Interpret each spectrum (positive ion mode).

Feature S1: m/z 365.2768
strong (>30%): 126.0525 [C4H9NNaO2+] 240.2319 [C15H30NO+] 262.2137 [C15H29NNaO+] 307.2713 [C17H36N2NaO+] 365.2767 [C19H38N2NaO3+ precursor]
medium (5-30%): 90.9767 195.0986 [C9H16NaO3+] 203.0525 241.2349 248.1253 263.2174 308.2747
weak (<5%): 59.9288 121.0257
What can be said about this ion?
[M+Na]+ of C19H38N2O3: Lauramidopropyl betaine, CCCCCCCCCCCC(=O)NCCC[N+](C)(C)CC(=O)[O-], or an isomer much like it. Estimated probability 0.91. It comes off at 5.2 min.
Chance of each structure for C19H38N2O3 [M+Na]+: 0.91 Lauramidopropyl betaine, CCCCCCCCCCCC(=O)NCCC[N+](C)(C)CC(=O)[O-]; 0.09 not listed

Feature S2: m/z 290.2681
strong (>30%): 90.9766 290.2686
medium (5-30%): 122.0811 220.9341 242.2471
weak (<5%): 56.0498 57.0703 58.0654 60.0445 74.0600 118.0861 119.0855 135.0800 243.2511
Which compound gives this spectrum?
Unknown. It comes off at 5.2 min.

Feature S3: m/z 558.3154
strong (>30%): 104.1069 [C5H14NO+] 499.2425 [C23H41NaO8P+]
medium (5-30%): 59.0494 [C3H7O+] 86.0964 [C5H12N+] 146.9816 [C2H5NaO4P+] 375.2497 [C21H36NaO4+] 500.2456
weak (<5%): 105.1103 117.0908 335.2571 374.2387 376.2540 437.2063 498.2311
Best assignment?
[M+Na]+ of PC 18:1, C26H50NO8P. Estimated probability 0.93. It comes off at 5.2 min.

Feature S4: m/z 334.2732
strong (>30%): 334.2734 [C21H36NO2+ precursor]
medium (5-30%): 91.0541 [C7H7+] 186.1849 [C11H24NO+] 226.2161 [C14H28NO+]
weak (<5%): 105.0698 [C8H9+] 134.0966 [C9H12N+] 150.0913 [C9H12NO+] 162.0912 [C10H12NO+] 187.1886 190.1228 [C12H16NO+] 227.2193 298.2525 [C21H32N+] 316.2627 [C21H34NO+] 317.2662
What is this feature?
The ion is C21H36NO2+. Estimated probability 1.00. It comes off at 5.2 min.

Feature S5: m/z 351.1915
strong (>30%): 88.0392 [C3H6NO2+] 120.0807 [C8H10N+] 144.1018 [C7H14NO2+] 180.1016 [C10H14NO2+]
medium (5-30%): 90.9767 145.1052
weak (<5%): 80.9477 121.0839 163.0753 181.1044 349.1984
Which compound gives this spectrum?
Likely formula C18H26N2O5 ([M+H]+, ion C18H27N2O5+). Likely class: Carboxylic acids and derivatives. Estimated probability 1.00. It comes off at 5.0 min.

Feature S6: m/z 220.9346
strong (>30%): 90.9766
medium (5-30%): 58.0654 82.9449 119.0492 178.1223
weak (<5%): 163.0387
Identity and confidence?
Not annotated. It comes off at 4.8 min.

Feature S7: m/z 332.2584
strong (>30%): 332.2578 [C21H34NO2+ precursor]
medium (5-30%): 64.9775 91.0542 [C7H7+] 224.2006 [C14H26NO+] 314.2471 [C21H32NO+]
weak (<5%): 95.0854 [C7H11+] 150.0911 [C9H12NO+] 162.0912 [C10H12NO+] 184.1697 [C11H22NO+] 194.9354 197.1320 225.2035 267.1740 269.1900 [C19H25O+]
Which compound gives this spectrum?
The ion is C21H34NO2+. Estimated probability 0.95. It comes off at 4.9 min.

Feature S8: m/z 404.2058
strong (>30%): 105.0698 [C8H9+] 121.0647 [C8H9O+]
medium (5-30%): 69.0336 [C4H5O+] 106.0732 129.0545 [C6H9O3+] 147.0650 [C6H11O4+]
weak (<5%): 57.0339 83.0490 85.0284 93.0699 111.0440 [C6H7O2+] 119.0489 122.0680
Identity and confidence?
Likely formula C22H26O6 ([M+NH4]+, ion C22H30NO6+). Estimated probability 0.98. It comes off at 5.3 min.
Chance of each structure for C22H26O6 [M+NH4]+: 0.47 Cc1ccc(C2OC3COC(c4ccc(C)cc4)OC3C(C(O)CO)O2)cc1; 0.09 Cc1ccc(C2OCC(C(O)C(O)C3COC(c4ccc(C)cc4)O3)O2)cc1; 0.04 Cc1ccccc1C1OC2COC(c3ccccc3C)OC2C(C(O)CO)O1; 0.03 Cc1ccc(C2OCC(C3OC(c4ccc(C)cc4)OC3C(O)CO)O2)cc1; 0.37 not listed

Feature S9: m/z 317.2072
strong (>30%): 86.0964 [C5H12N+] 144.1018 [C7H14NO2+]
medium (5-30%): 88.0393 [C3H6NO2+] 145.1053 146.1174 [C7H16NO2+] 158.1176 [C8H16NO2+] 298.2527
weak (<5%): 87.0996 102.0550
What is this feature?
Likely formula C15H28N2O5 ([M+H]+, ion C15H29N2O5+). Estimated probability 0.90. It comes off at 4.9 min.

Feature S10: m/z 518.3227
strong (>30%): 104.1069 [C5H14NO+] 184.0731 [C5H15NO4P+]
medium (5-30%): 86.0964 [C5H12N+]
weak (<5%): 60.0810 105.1101 124.9998 185.0768 500.3123
Best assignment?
lysophosphatidylcholine; LPC 18:3; C26H48NO7P; [M+H]+. It comes off at 5.3 min.

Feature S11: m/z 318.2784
strong (>30%): 318.2786 [C21H36NO+ precursor]
medium (5-30%): 300.2681 [C21H34N+] 301.2710
weak (<5%): 134.0968 170.1897 [C11H24N+] 226.2154
What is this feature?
The ion is C21H36NO+. Estimated probability 1.00. It comes off at 5.3 min.

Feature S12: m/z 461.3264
strong (>30%): 95.0855 [C7H11+] 109.1011 [C8H13+] 175.1116 [C12H15O+] 193.1223 [C12H17O2+] 269.1895 [C19H25O+] 443.3150 [C28H43O4+] 461.3259 [C28H45O5+ precursor]
medium (5-30%): 64.9776 71.0491 [C4H7O+] 99.0803 [C6H11O+] 107.0853 [C8H11+] 111.0803 [C7H11O+] 135.1166 [C10H15+] 161.0960 [C11H13O+]
What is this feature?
Ion formula probably C28H45O5+. Estimated probability 0.80. It comes off at 4.9 min.

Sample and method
Listed for the study as a whole: Aspergillus, Cladosporium
Mass spectrometer: Q Exactive Plus
Preparation in this study: Fungal cultures extracted with chloroform:methanol; LC-MS/MS on a Q Exactive Plus.
Extract: chloroform:methanol
Method: Q Exactive Plus
Project: Molecular Networking of coculture Aspergillus spp. NCA257, NCA276 and Cladosporium sp. NCA273
